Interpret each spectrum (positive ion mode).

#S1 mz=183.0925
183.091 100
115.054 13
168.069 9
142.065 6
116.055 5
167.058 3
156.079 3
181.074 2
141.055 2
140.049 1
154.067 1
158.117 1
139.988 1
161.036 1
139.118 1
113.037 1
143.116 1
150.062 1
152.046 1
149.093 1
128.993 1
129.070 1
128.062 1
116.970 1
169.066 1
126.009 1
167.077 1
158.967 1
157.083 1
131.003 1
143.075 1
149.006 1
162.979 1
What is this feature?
The ion is C12H11N2+. Class: Harmala alkaloids. Confidence 1.00. Elutes at 3.4 min.
Peak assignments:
  113.037 = C9H5+ loss of C3H6N2
  115.054 = C9H7+ loss of C3H4N2
  129.070 = C10H9+ loss of C2H2N2
  140.049 = C10H6N+ loss of C2H5N
  142.065 = C10H8N+ loss of C2H3N
  154.067 = C11H8N+ loss of CH3N
  156.079 = C11H10N+ loss of HCN
  167.058 = C11H7N2+ loss of CH4
  183.091 = precursor

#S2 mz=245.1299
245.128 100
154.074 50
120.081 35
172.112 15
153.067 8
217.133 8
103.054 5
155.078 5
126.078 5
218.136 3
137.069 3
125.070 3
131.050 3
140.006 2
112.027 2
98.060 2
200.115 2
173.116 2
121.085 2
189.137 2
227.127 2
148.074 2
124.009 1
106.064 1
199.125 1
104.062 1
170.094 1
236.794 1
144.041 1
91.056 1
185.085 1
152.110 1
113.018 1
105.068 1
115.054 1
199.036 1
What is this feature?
The ion is C14H17N2O2+. Class: Carboxylic acids and derivatives. Confidence 1.00. Elutes at 3.6 min.
Peak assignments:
  103.054 = C8H7+
  120.081 = C8H10N+
  125.070 = C6H9N2O+
  131.050 = C9H7O+
  137.069 = C7H9N2O+
  153.067 = C7H9N2O2+ loss of C7H8
  172.112 = C12H14N+ loss of C2H3NO2
  217.133 = C13H17N2O+ loss of CO
  245.128 = precursor

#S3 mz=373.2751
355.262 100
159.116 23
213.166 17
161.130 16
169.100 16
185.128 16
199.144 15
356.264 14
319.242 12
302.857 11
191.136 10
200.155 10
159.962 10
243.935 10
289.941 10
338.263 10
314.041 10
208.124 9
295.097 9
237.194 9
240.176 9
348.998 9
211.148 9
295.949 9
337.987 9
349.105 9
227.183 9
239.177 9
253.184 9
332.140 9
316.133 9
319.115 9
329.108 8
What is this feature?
The ion is C24H37O3+. Class: Steroids and steroid derivatives. Confidence 0.99. Elutes at 7.1 min.
Peak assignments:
  159.116 = C12H15+
  169.100 = C13H13+
  211.148 = C16H19+
  213.166 = C16H21+
  239.177 = C18H23+
  319.242 = C24H31+ loss of 3 H2O
  355.262 = C24H35O2+ loss of H2O

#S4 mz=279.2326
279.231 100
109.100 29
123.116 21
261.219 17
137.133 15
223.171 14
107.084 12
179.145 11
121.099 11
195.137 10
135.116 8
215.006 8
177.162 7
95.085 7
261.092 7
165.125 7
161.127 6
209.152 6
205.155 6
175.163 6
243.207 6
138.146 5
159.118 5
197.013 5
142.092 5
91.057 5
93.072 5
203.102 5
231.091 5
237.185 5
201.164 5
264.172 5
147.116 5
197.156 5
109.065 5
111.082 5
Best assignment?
The ion is C18H31O2+. Confidence 1.00. Elutes at 9.0 min.
Peak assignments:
  93.072 = C7H9+
  95.085 = C7H11+
  107.084 = C8H11+
  109.065 = C7H9O+
  109.100 = C8H13+
  111.082 = C7H11O+
  123.116 = C9H15+
  135.116 = C10H15+
  137.133 = C10H17+
  147.116 = C11H15+
  165.125 = C11H17O+
  177.162 = C13H21+
  195.137 = C12H19O2+ loss of C6H12
  201.164 = C15H21+ loss of C3H10O2
  209.152 = C13H21O2+ loss of C5H10
  223.171 = C14H23O2+ loss of C4H8
  237.185 = C15H25O2+ loss of C3H6
  243.207 = C18H27+ loss of 2 H2O
  261.219 = C18H29O+ loss of H2O
  279.231 = precursor

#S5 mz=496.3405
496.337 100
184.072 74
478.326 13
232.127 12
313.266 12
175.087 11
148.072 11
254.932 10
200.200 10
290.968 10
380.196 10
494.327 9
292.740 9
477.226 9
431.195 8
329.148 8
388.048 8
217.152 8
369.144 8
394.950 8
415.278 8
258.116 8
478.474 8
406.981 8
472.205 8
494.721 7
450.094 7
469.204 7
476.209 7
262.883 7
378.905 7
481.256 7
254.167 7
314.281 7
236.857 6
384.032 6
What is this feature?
[M+H]+ of LPC 16:0, C24H50NO7P (rule-based lipid annotation). Elutes at 9.1 min.
Peak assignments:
  184.072 = C5H15NO4P+
  200.200 = C12H26NO+
  314.281 = C22H36N+
  415.278 = C19H44O7P+ loss of C5H7N
  478.326 = C24H49NO6P+ loss of H2O
  496.337 = precursor

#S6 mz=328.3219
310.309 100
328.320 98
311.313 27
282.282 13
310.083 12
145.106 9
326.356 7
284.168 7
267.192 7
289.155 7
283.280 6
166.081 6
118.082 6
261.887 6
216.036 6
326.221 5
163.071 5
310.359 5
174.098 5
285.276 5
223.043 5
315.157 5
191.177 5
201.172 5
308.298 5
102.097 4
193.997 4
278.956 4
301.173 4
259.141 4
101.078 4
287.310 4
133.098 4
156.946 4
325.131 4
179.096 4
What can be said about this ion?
The ion is C20H42NO2+. Confidence 0.92. Elutes at 9.3 min.
Candidates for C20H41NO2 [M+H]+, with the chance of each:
  13% N,N-Dimethylsphingosine, CCCCCCCCCCCCCC=CC(O)C(CO)N(C)C
  6% 6-(tetradecylamino)hexanoic acid, CCCCCCCCCCCCCCNCCCCCC(=O)O
  4% NAE 18:0, CCCCCCCCCCCCCCCCCC(=O)NCCO
  77% other
Peak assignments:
  282.282 = C18H36NO+ loss of C2H6O
  285.276 = C18H37O2+ loss of C2H5N
  310.309 = C20H40NO+ loss of H2O
  328.320 = precursor

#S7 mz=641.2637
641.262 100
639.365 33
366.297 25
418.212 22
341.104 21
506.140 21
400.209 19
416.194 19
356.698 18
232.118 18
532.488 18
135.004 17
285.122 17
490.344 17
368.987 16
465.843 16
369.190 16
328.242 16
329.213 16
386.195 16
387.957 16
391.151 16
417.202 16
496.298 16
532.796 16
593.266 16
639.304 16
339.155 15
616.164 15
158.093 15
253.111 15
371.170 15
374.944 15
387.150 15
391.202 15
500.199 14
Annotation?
Unassigned. Elutes at 9.4 min.

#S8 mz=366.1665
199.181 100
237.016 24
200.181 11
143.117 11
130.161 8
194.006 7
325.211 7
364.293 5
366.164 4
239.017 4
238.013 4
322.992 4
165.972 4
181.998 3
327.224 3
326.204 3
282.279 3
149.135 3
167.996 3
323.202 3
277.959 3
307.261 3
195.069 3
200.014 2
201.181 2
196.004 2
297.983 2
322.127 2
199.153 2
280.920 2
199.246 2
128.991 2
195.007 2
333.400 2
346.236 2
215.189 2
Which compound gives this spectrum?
Ion C18H28N3OS2+, likely [M+H]+ of C18H27N3OS2; structure open. Class: Benzothiazoles. Confidence 0.94. Elutes at 9.5 min.
Peak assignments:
  130.161 = C8H20N+
  143.117 = C7H15N2O+
  199.181 = C11H23N2O+
  237.016 = C10H9N2OS2+
  366.164 = precursor

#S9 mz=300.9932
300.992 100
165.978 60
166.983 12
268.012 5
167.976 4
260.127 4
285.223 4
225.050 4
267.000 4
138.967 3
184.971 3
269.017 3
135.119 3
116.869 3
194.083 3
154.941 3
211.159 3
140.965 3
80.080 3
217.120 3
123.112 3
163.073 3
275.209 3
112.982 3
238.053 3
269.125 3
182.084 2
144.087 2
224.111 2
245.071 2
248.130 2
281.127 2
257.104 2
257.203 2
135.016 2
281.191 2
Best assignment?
Ion C14H9N2S3+, likely [M+H]+ of C14H8N2S3; structure open. Confidence 0.91. Elutes at 9.7 min.
Peak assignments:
  165.978 = C7H4NS2+
  269.017 = C14H9N2S2+ loss of S
  300.992 = precursor

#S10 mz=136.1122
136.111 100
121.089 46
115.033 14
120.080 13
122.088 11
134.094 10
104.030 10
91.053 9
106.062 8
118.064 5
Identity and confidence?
The ion is C9H14N+. Confidence 0.92. Elutes at 9.7 min.
Peak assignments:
  91.053 = C7H7+ loss of C2H7N
  120.080 = C8H10N+ loss of CH4
  136.111 = precursor

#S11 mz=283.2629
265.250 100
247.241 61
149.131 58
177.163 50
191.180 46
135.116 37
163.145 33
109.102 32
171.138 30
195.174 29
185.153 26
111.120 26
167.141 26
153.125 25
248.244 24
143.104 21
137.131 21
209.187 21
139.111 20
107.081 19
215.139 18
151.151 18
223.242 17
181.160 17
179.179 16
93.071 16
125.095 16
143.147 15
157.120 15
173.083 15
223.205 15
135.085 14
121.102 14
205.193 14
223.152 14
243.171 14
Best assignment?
The ion is C18H35O2+. Confidence 1.00. Elutes at 10.3 min.
Peak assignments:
  93.071 = C7H9+
  109.102 = C8H13+
  121.102 = C9H13+
  125.095 = C8H13O+
  135.116 = C10H15+
  137.131 = C10H17+
  139.111 = C9H15O+
  149.131 = C11H17+
  153.125 = C10H17O+
  157.120 = C9H17O2+
  167.141 = C11H19O+
  171.138 = C10H19O2+
  179.179 = C13H23+
  181.160 = C12H21O+
  185.153 = C11H21O2+ loss of C7H14
  195.174 = C13H23O+ loss of C5H12O
  205.193 = C15H25+ loss of C3H10O2
  223.205 = C15H27O+ loss of C3H8O
  223.242 = C16H31+ loss of C2H4O2
  247.241 = C18H31+ loss of 2 H2O
  265.250 = C18H33O+ loss of H2O

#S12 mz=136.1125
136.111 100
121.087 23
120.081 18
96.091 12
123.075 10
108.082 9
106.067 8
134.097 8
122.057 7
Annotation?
The ion is C9H14N+. Confidence 1.00. Elutes at 10.8 min.
Peak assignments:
  106.067 = C7H8N+ loss of C2H6
  108.082 = C7H10N+ loss of C2H4
  120.081 = C8H10N+ loss of CH4
  136.111 = precursor

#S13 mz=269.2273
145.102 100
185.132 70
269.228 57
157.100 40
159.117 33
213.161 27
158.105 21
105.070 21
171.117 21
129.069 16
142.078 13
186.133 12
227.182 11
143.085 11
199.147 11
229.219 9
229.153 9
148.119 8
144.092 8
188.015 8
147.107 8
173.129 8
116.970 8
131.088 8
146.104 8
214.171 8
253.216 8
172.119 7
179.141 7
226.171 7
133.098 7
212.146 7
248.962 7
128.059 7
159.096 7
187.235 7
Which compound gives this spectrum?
The ion is C20H29+. Confidence 1.00. Elutes at 11.1 min.
Peak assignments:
  105.070 = C8H9+
  129.069 = C10H9+
  143.085 = C11H11+
  145.102 = C11H13+
  157.100 = C12H13+
  159.117 = C12H15+
  171.117 = C13H15+ loss of C7H14
  185.132 = C14H17+ loss of C6H12
  199.147 = C15H19+ loss of C5H10
  213.161 = C16H21+ loss of C4H8

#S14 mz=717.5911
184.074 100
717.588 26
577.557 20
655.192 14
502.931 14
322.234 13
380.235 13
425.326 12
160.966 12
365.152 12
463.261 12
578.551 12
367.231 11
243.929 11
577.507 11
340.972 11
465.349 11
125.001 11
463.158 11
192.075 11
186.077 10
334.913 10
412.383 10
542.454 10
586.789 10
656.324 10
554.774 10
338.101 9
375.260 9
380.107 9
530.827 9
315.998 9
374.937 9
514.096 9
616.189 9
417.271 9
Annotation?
Lipid: SM 35:1;O2 (C40H81N2O6P, [M+H]+). Elutes at 11.6 min.
Peak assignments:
  125.001 = C2H6O4P+
  417.271 = C22H42O5P+
  465.349 = C23H50N2O5P+
  578.551 = C37H72NO3+
  717.588 = precursor

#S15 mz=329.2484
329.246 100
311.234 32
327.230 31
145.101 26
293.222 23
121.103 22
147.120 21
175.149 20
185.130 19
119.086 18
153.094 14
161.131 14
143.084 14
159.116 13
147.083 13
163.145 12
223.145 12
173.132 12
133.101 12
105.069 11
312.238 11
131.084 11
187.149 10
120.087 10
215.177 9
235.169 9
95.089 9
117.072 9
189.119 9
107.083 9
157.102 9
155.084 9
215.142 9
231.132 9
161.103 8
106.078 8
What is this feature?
The ion is C22H33O2+. Confidence 0.98. Elutes at 11.7 min.
Peak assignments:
  105.069 = C8H9+
  119.086 = C9H11+
  131.084 = C10H11+
  133.101 = C10H13+
  143.084 = C11H11+
  145.101 = C11H13+
  155.084 = C12H11+
  157.102 = C12H13+
  159.116 = C12H15+
  161.131 = C12H17+
  173.132 = C13H17+
  175.149 = C13H19+
  185.130 = C14H17+
  187.149 = C14H19+
  215.142 = C15H19O+
  215.177 = C16H23+
  235.169 = C15H23O2+ loss of C7H10
  293.222 = C22H29+ loss of 2 H2O
  311.234 = C22H31O+ loss of H2O
  329.246 = precursor

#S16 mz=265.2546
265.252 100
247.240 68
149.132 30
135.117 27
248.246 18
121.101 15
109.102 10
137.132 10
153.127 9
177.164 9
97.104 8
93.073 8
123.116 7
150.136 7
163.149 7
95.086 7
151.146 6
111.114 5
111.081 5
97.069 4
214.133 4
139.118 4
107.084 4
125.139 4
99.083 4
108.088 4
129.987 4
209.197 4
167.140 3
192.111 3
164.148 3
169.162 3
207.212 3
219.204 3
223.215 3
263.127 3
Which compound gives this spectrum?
The ion is C18H33O+. Confidence 1.00. Elutes at 11.9 min.
Peak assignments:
  95.086 = C7H11+
  107.084 = C8H11+
  109.102 = C8H13+
  111.081 = C7H11O+
  121.101 = C9H13+
  123.116 = C9H15+
  135.117 = C10H15+
  137.132 = C10H17+
  149.132 = C11H17+
  151.146 = C11H19+
  153.127 = C10H17O+
  163.149 = C12H19+
  177.164 = C13H21+ loss of C5H12O
  207.212 = C15H27+ loss of C3H6O
  247.240 = C18H31+ loss of H2O
  265.252 = precursor

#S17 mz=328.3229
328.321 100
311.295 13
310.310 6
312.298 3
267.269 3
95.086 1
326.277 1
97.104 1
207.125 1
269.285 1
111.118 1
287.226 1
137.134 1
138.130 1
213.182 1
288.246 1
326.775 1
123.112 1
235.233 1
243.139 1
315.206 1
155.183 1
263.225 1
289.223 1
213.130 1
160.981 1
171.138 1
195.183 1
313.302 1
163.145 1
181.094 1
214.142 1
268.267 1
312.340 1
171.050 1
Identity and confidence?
The ion is C20H42NO2+. Confidence 1.00. Elutes at 11.9 min.
Peak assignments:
  95.086 = C7H11+
  111.118 = C8H15+
  137.134 = C10H17+
  171.138 = C10H19O2+
  213.182 = C13H25O2+
  267.269 = C18H35O+ loss of C2H7NO
  269.285 = C18H37O+ loss of C2H5NO
  310.310 = C20H40NO+ loss of H2O
  311.295 = C20H39O2+ loss of NH3
  328.321 = precursor

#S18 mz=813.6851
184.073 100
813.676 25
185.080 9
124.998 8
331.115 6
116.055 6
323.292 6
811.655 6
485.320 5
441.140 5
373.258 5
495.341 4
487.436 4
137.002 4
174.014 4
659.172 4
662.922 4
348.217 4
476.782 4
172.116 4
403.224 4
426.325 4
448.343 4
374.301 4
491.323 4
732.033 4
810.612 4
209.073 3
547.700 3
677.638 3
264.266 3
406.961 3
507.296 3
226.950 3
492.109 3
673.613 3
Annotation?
Lipid: SM 42:2;O2 (C47H93N2O6P, [M+H]+). Elutes at 12.1 min.
Peak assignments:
  124.998 = C4HN2O3+
  174.014 = C2H9NO6P+
  184.073 = C5H15NO4P+
  323.292 = C21H39O2+
  813.676 = precursor

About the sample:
Source: Streptococcus sobrinus
MS platform: maXis
Material: biofilm extract
Data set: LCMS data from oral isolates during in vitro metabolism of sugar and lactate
Tags: oral bacteria
